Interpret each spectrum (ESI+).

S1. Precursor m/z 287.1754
Intense: 212.1072 [C14H14NO+ loss of C3H9NO], 230.1177 [C14H16NO2+ loss of C3H7N], 256.1332 [C16H18NO2+ loss of CH5N]. Moderate: 131.0731 [C9H9N+•], 157.0887 [C11H11N+•], 197.0837 [C13H11NO+•], 210.1279 [C15H16N+ loss of C2H7NO2], 287.1759 [precursor]. Faint: 95.0862, 99.0447, 132.0810 [C9H10N+], 144.0807 [C10H10N+], 145.0888 [C10H11N+•], 158.0964, 170.0965 [C12H12N+], 171.1042, 182.0967, 183.1048, 184.1122 [C13H14N+], 194.0965, 195.1045, 202.1467, 211.1361, 212.1432 [C15H18N+ loss of C2H5NO2], 226.1233, 238.1222, 244.1334 [C15H18NO2+ loss of C2H5N], 259.1077.
ID: Likely formula C17H22N2O2 ([M+H]+, ion C17H23N2O2+). Collision energy 27.5.
Chance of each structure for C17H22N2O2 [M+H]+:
- CC(=CCC12CCN(C)C1N(C)c1ccccc12)C(=O)O (in silico): 14%
- none of these: 86%

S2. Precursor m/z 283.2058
Intense: 199.1118 [C14H15O+ loss of C6H12], 283.2056 [precursor]. Moderate: 95.0861 [C7H11+], 109.1017 [C8H13+], 157.0648 [C11H9O+], 159.0807 [C11H11O+], 171.0806 [C12H11O+], 175.1118 [C12H15O+], 187.1116 [C13H15O+ loss of C7H12], 213.1275 [C15H17O+ loss of C5H10], 241.1586 [C17H21O+ loss of C3H6]. Faint: 55.0551 [C4H7+], 67.0549 [C5H7+], 69.0707 [C5H9+], 81.0705 [C6H9+], 97.1016 [C7H13+], 133.0649 [C9H9O+], 145.0647 [C10H9O+], 147.0803 [C10H11O+], 149.0966 [C10H13O+], 173.0961, 184.0893, 185.0961 [C13H13O+ loss of C7H14], 189.1276 [C13H17O+ loss of C7H10], 201.1275 [C14H17O+ loss of C6H10], 227.1431 [C16H19O+ loss of C4H8], 240.1508, 251.1536.
ID: Composition C20H27O+; not identified further. Collision energy 27.5.

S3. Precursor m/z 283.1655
Intense: 72.0816 [C4H10N+], 266.1387 [C14H20NO4+ loss of NH3], 283.1652 [precursor]. Faint: 55.0551 [C4H7+], 70.0660 [C4H8N+], 73.0656 [C4H9O+], 79.0549, 89.1078, 96.0813, 98.0607 [C5H8NO+], 107.0494 [C7H7O+], 121.0288, 130.0860, 135.0442 [C8H7O2+], 137.0598 [C8H9O2+], 149.0600 [C9H9O2+], 151.0755 [C9H11O2+], 163.0755 [C10H11O2+], 164.0701, 167.0702 [C9H11O3+], 177.0549, 179.0699, 188.1072, 191.1067, 206.0812 [C11H12NO3+ loss of C3H11NO], 220.1336 [C13H18NO2+ loss of CH5NO2], 248.1279 [C14H18NO3+ loss of H2O + NH3], 265.1074.
ID: Likely formula C14H22N2O4 ([M+H]+, ion C14H23N2O4+). Collision energy 27.5.

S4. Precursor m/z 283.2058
Intense: 199.1120 [C14H15O+ loss of C6H12], 283.2053 [precursor]. Moderate: 95.0860 [C7H11+], 109.1015 [C8H13+], 157.0651 [C11H9O+], 159.0806 [C11H11O+], 213.1277 [C15H17O+ loss of C5H10], 241.1583 [C17H21O+ loss of C3H6]. Faint: 55.0550 [C4H7+], 57.0709, 67.0550 [C5H7+], 69.0709 [C5H9+], 81.0705 [C6H9+], 83.0863 [C6H11+], 93.0705, 97.1015, 121.1017 [C9H13+], 121.9473, 127.0974, 133.0650 [C9H9O+], 145.0645 [C10H9O+], 171.0804 [C12H11O+], 175.1116 [C12H15O+], 185.0966 [C13H13O+ loss of C7H14], 187.1125 [C13H15O+ loss of C7H12], 201.1278 [C14H17O+ loss of C6H10], 227.1437 [C16H19O+ loss of C4H8], 251.0681.
ID: Composition C20H27O+; not identified further. Collision energy 27.5.

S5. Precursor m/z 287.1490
Intense: 107.0861 [C8H11+], 135.0807 [C9H11O+], 163.0754, 167.1068 [C10H15O2+]. Moderate: 195.1019 [C11H15O3+ loss of C3H8O3], 227.1277 [C12H19O4+ loss of C2H4O2]. Faint: 69.9717, 79.0549, 81.0707, 91.0546, 95.0859, 105.0709, 109.1016, 117.0702 [C9H9+], 121.1017, 139.1118, 144.0809, 145.0651, 159.1163, 170.0967, 171.1042, 177.0911 [C11H13O2+], 202.1462, 213.1122, 230.1173, 255.1224 [C13H19O5+ loss of CH4O], 269.1910, 269.2264.
ID: Likely formula C14H22O6 ([M+H]+, ion C14H23O6+). Collision energy 27.5.

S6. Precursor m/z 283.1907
Intense: 107.0861 [C8H11+], 265.1799 [C16H25O3+ loss of H2O]. Moderate: 55.0552 [C4H7+], 67.0552 [C5H7+], 69.0708 [C5H9+], 71.0864 [C5H11+], 79.0552 [C6H7+], 81.0343 [C5H5O+], 81.0707 [C6H9+], 83.0863 [C6H11+], 91.0548 [C7H7+], 93.0704 [C7H9+], 95.0862 [C7H11+], 99.0811 [C6H11O+], 111.0810 [C7H11O+], 117.0700 [C9H9+], 121.1015 [C9H13+], 125.0601 [C7H9O2+], 125.0966 [C8H13O+], 131.0856 [C10H11+], 137.0964 [C9H13O+], 149.0963 [C10H13O+], 153.0913 [C9H13O2+], 165.0916 [C10H13O2+], 201.1646 [C15H21+ loss of CH6O4], 219.1741 [C15H23O+ loss of CH2O2 + H2O], 247.1690 [C16H23O2+ loss of 2 H2O]. Faint: 119.0860 [C9H11+].
ID: Composition C16H27O4+; not identified further. Collision energy 27.5.

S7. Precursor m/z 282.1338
Intense: 86.0607 [C4H8NO+], 137.0598 [C8H9O2+], 179.0703 [C10H11O3+]. Moderate: 104.0711 [C4H10NO2+]. Faint: 69.0344, 87.0447 [C4H7O2+], 134.0451, 151.0755, 282.1331 [precursor].
ID: Composition C14H20NO5+; not identified further. Collision energy 27.5.

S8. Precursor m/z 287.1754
Intense: 287.1757 [precursor]. Moderate: 144.0810 [C10H10N+], 158.0965 [C11H12N+], 203.1180 [C12H15N2O+ loss of C5H8O]. Faint: 70.0658 [C4H8N+], 72.0817 [C4H10N+], 81.0706 [C6H9+], 86.0969 [C5H12N+], 108.0813 [C7H10N+], 110.0966 [C7H12N+], 120.0811 [C8H10N+], 132.0807 [C9H10N+], 146.0967 [C10H12N+], 160.0758 [C10H10NO+], 170.0967 [C12H12N+], 171.1044, 172.0758 [C11H10NO+], 173.1079 [C11H13N2+], 174.0910 [C11H12NO+], 186.0911 [C12H12NO+], 188.0947 [C11H12N2O+•], 198.1282 [C14H16N+ loss of C3H7NO2], 201.1023 [C12H13N2O+ loss of C5H10O], 202.1104 [C12H14N2O+•], 202.1467 [C13H18N2+•], 229.1335 [C14H17N2O+ loss of C3H6O], 240.1385 [C16H18NO+ loss of CH5NO], 269.1648 [C17H21N2O+ loss of H2O].
ID: Likely formula C17H22N2O2 ([M+H]+, ion C17H23N2O2+). Collision energy 27.5.

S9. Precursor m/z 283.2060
Intense: 157.0650 [C11H9O+], 199.1119 [C14H15O+ loss of C6H12], 241.1585 [C17H21O+ loss of C3H6], 283.2054 [precursor]. Moderate: 95.0863 [C7H11+], 171.0806 [C12H11O+], 213.1276 [C15H17O+ loss of C5H10]. Faint: 55.0551, 67.0549 [C5H7+], 69.0705, 79.0548, 81.0704 [C6H9+], 83.0863, 93.0705, 97.1016, 109.1016 [C8H13+], 133.0649 [C9H9O+], 145.0648, 159.0807 [C11H11O+], 175.1118, 184.0878, 185.0960 [C13H13O+ loss of C7H14], 197.0960, 225.1286, 227.1426 [C16H19O+ loss of C4H8], 240.1512, 241.1213, 251.1540.
ID: Composition C20H27O+; not identified further. Collision energy 27.5.

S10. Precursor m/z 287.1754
Intense: 287.1753 [precursor]. Moderate: 144.0809 [C10H10N+], 170.0965 [C12H12N+], 188.1310 [C12H16N2+•]. Faint: 120.0807, 145.0891, 148.0759, 158.0963 [C11H12N+], 171.1042 [C12H13N+•], 173.1071, 187.1233 [C12H15N2+], 195.0809, 224.1069 [C15H14NO+ loss of C2H9NO], 227.0986, 230.1171, 243.1859, 256.1326, 269.1649 [C17H21N2O+ loss of H2O], 270.1487 [C17H20NO2+ loss of NH3].
ID: Likely formula C17H22N2O2 ([M+H]+, ion C17H23N2O2+). Collision energy 27.5.

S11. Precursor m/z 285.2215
Intense: 170.0965, 189.1275 [C13H17O+ loss of C7H12], 201.1273 [C14H17O+ loss of C6H12], 285.2220 [precursor]. Moderate: 97.1018 [C7H13+], 144.0810, 147.0807 [C10H11O+], 159.0807 [C11H11O+], 171.1045, 175.1119 [C12H15O+], 187.1115 [C13H15O+ loss of C7H14], 202.1466, 215.1432 [C15H19O+ loss of C5H10], 229.1585 [C16H21O+ loss of C4H8]. Faint: 55.0552 [C4H7+], 57.0708, 69.0707 [C5H9+], 83.0863 [C6H11+], 133.0648 [C9H9O+], 145.0647 [C10H9O+], 149.0966, 158.0960, 161.0962 [C11H13O+], 163.1119, 173.0963 [C12H13O+], 199.1229, 203.1426 [C14H19O+ loss of C6H10], 243.1747 [C17H23O+ loss of C3H6].
ID: Composition C20H29O+; not identified further. Collision energy 27.5.

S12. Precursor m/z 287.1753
Intense: 212.1071 [C14H14NO+ loss of C3H9NO], 230.1177 [C14H16NO2+ loss of C3H7N], 256.1333 [C16H18NO2+ loss of CH5N]. Moderate: 131.0732 [C9H9N+•], 157.0888 [C11H11N+•], 210.1278 [C15H16N+ loss of C2H7NO2], 287.1756 [precursor]. Faint: 99.0444, 132.0805, 144.0807 [C10H10N+], 145.0890 [C10H11N+•], 160.0751, 168.0814, 170.0965 [C12H12N+], 171.1039, 182.0972, 183.1040, 184.1125 [C13H14N+], 186.0917, 189.0796, 195.1051, 196.1120, 197.0838 [C13H11NO+•], 211.1351, 212.1432, 226.1228 [C15H16NO+ loss of C2H7NO], 238.1234, 244.1335 [C15H18NO2+ loss of C2H5N].
ID: Likely formula C17H22N2O2 ([M+H]+, ion C17H23N2O2+). Collision energy 27.5.
Chance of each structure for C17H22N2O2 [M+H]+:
- CC(=CCC12CCN(C)C1N(C)c1ccccc12)C(=O)O (in silico): 14%
- none of these: 86%

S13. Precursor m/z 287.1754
Intense: 212.1071 [C14H14NO+ loss of C3H9NO], 230.1176 [C14H16NO2+ loss of C3H7N], 256.1332 [C16H18NO2+ loss of CH5N]. Moderate: 131.0732 [C9H9N+•], 157.0887 [C11H11N+•], 184.1121 [C13H14N+], 197.0837 [C13H11NO+•], 210.1279 [C15H16N+ loss of C2H7NO2], 287.1756 [precursor]. Faint: 99.0445, 132.0807 [C9H10N+], 144.0809 [C10H10N+], 145.0889 [C10H11N+•], 158.0966, 170.0967 [C12H12N+], 182.0965, 183.1042, 195.1042, 211.1350, 212.1429, 226.1224 [C15H16NO+ loss of C2H7NO], 238.1218, 244.1331 [C15H18NO2+ loss of C2H5N].
ID: Likely formula C17H22N2O2 ([M+H]+, ion C17H23N2O2+). Collision energy 27.5.
Chance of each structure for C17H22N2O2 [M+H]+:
- CC(=CCC12CCN(C)C1N(C)c1ccccc12)C(=O)O (in silico): 14%
- none of these: 86%

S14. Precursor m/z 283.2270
Intense: 85.1019 [C6H13+], 113.0965 [C7H13O+], 135.1170 [C10H15+], 265.2161 [C17H29O2+ loss of H2O]. Moderate: 57.0709 [C4H9+], 67.0551 [C5H7+], 93.0704 [C7H9+], 95.0861 [C7H11+], 107.0861 [C8H11+], 119.0858 [C9H11+], 137.0961 [C9H13O+], 247.2062 [C17H27O+ loss of 2 H2O], 283.2273 [precursor]. Faint: 55.0553, 69.0707 [C5H9+], 79.0549 [C6H7+], 81.0706 [C6H9+], 83.0861 [C6H11+], 91.0548, 105.0704, 109.1014, 121.1014, 131.1066 [C7H15O2+], 133.1014 [C10H13+], 135.0809, 153.1278 [C10H17O+], 167.1434 [C11H19O+], 181.1592 [C12H21O+].
ID: Composition C17H31O3+; not identified further. Collision energy 27.5.

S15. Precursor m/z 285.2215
Intense: 171.1169 [C13H15+], 285.2216 [precursor]. Moderate: 129.0699 [C10H9+], 131.0856 [C10H11+], 145.1013 [C11H13+], 149.0964 [C10H13O+], 170.0966, 201.1267, 267.2111 [C20H27+ loss of H2O]. Faint: 93.0705 [C7H9+], 95.0860 [C7H11+], 105.0703 [C8H9+], 107.0863 [C8H11+], 119.0860 [C9H11+], 121.1016 [C9H13+], 123.0806 [C8H11O+], 133.1012 [C10H13+], 143.0854 [C11H11+], 147.0808 [C10H11O+], 157.1014 [C12H13+], 159.1170 [C12H15+], 173.0966 [C12H13O+], 183.1168 [C14H15+], 185.1331 [C14H17+], 189.1274 [C13H17O+ loss of C7H12], 197.1328 [C15H17+ loss of C5H12O], 201.1631, 211.1485 [C16H19+ loss of C4H10O].
ID: Composition C20H29O+; not identified further. Collision energy 27.5.

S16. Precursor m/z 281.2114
Intense: 55.0552 [C4H7+], 67.0551 [C5H7+], 79.0551 [C6H7+], 81.0707 [C6H9+], 95.0862 [C7H11+], 123.0808 [C8H11O+], 281.2116 [precursor]. Moderate: 55.0189 [C3H3O+], 69.0708 [C5H9+], 81.0343 [C5H5O+], 83.0500 [C5H7O+], 83.0864 [C6H11+], 91.0548 [C7H7+], 93.0705 [C7H9+], 97.0654 [C6H9O+], 97.1018 [C7H13+], 105.0705 [C8H9+], 107.0860 [C8H11+], 111.0446 [C6H7O2+], 111.0809 [C7H11O+], 119.0860 [C9H11+], 121.1015 [C9H13+], 125.0965 [C8H13O+], 135.1166 [C10H15+], 137.0964 [C9H13O+], 147.1173 [C11H15+], 263.2011 [C17H27O2+ loss of H2O]. Faint: 153.1278 [C10H17O+].
ID: Composition C17H29O3+; not identified further. Collision energy 27.5.

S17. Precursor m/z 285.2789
Intense: 69.0707 [C5H9+], 81.0706 [C6H9+], 83.0863 [C6H11+], 95.0861 [C7H11+], 97.1017 [C7H13+], 109.1016 [C8H13+]. Moderate: 55.0552 [C4H7+], 67.0552 [C5H7+], 111.1173 [C8H15+], 123.1170 [C9H15+], 170.0966, 285.2792 [precursor]. Faint: 57.0709 [C4H9+], 71.0499 [C4H7O+], 71.0863 [C5H11+], 85.0654 [C5H9O+], 85.1018, 125.1323, 137.1323 [C10H17+], 144.0810, 151.1485 [C11H19+], 171.1036, 199.1234, 201.1391, 202.1466, 233.1665, 249.2569, 267.2684 [C18H35O+ loss of H2O].
ID: Composition C18H37O2+; not identified further. Collision energy 27.5.

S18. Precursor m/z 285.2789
Intense: 69.0707 [C5H9+], 81.0706 [C6H9+], 83.0863 [C6H11+], 95.0861 [C7H11+], 97.1017 [C7H13+], 109.1016 [C8H13+]. Moderate: 55.0552 [C4H7+], 57.0709 [C4H9+], 67.0551 [C5H7+], 111.1172 [C8H15+], 123.1170 [C9H15+], 170.0965, 285.2783 [precursor]. Faint: 71.0501 [C4H7O+], 71.0864 [C5H11+], 79.0549, 85.0654 [C5H9O+], 85.1019, 125.1328 [C9H17+], 137.1324 [C10H17+], 144.0807, 151.1484, 165.1637, 171.1042, 199.1224, 202.1465, 249.2581 [C18H33+ loss of 2 H2O], 267.2679 [C18H35O+ loss of H2O].
ID: Composition C18H37O2+; not identified further. Collision energy 27.5.

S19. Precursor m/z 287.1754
Intense: 212.1071 [C14H14NO+ loss of C3H9NO], 230.1176 [C14H16NO2+ loss of C3H7N], 256.1332 [C16H18NO2+ loss of CH5N]. Moderate: 131.0732 [C9H9N+•], 157.0887 [C11H11N+•], 184.1121 [C13H14N+], 197.0837 [C13H11NO+•], 210.1279 [C15H16N+ loss of C2H7NO2], 287.1756 [precursor]. Faint: 99.0445, 132.0807 [C9H10N+], 144.0809 [C10H10N+], 145.0889 [C10H11N+•], 158.0966, 170.0967 [C12H12N+], 182.0965, 183.1042, 195.1042, 211.1350, 212.1429, 226.1224 [C15H16NO+ loss of C2H7NO], 238.1218, 244.1331 [C15H18NO2+ loss of C2H5N].
ID: Likely formula C17H22N2O2 ([M+H]+, ion C17H23N2O2+). Collision energy 27.5.
Chance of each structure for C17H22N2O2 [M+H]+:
- CC(=CCC12CCN(C)C1N(C)c1ccccc12)C(=O)O (in silico): 14%
- none of these: 86%

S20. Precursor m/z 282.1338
Intense: 98.0606 [C5H8NO+], 116.0709 [C5H10NO2+]. Moderate: 87.0447 [C4H7O2+], 282.1339 [precursor]. Faint: 69.0342, 70.0660 [C4H8N+], 86.0607, 150.0775.
ID: Likely formula C14H19NO5 ([M+H]+, ion C14H20NO5+). Collision energy 27.5.

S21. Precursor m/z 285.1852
Intense: 159.0806 [C11H11O+], 201.1275 [C14H17O+ loss of C5H8O]. Moderate: 69.0344 [C4H5O+], 285.1858 [precursor]. Faint: 69.0707, 83.0498, 97.0653, 129.0700, 131.0861, 133.0651, 144.0814, 145.1014, 149.0961, 163.1117, 169.0761, 170.0965, 171.1041, 175.1119, 189.1279, 199.1244, 202.1460, 221.0602, 225.0910, 225.1271 [C16H17O+ loss of C3H8O], 227.1421, 243.1378, 253.0865, 267.1741.
ID: Composition C19H25O2+; not identified further. Collision energy 27.5.

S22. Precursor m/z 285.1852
Intense: 159.0805 [C11H11O+], 201.1273 [C14H17O+ loss of C5H8O]. Moderate: 69.0343 [C4H5O+], 285.1844 [precursor]. Faint: 95.0861, 97.0654, 131.0859, 133.0651, 144.0570, 144.0808, 149.0961, 161.0603, 169.0757, 170.0964, 171.1043, 175.1121 [C12H15O+], 183.0815, 189.1276, 221.0597, 225.0910, 225.1267, 227.1432, 243.1383, 253.0856, 267.1743.
ID: Composition C19H25O2+; not identified further. Collision energy 27.5.

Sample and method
Study organism: Selaginella moellendorffii
MS platform: Q Exactive
Study: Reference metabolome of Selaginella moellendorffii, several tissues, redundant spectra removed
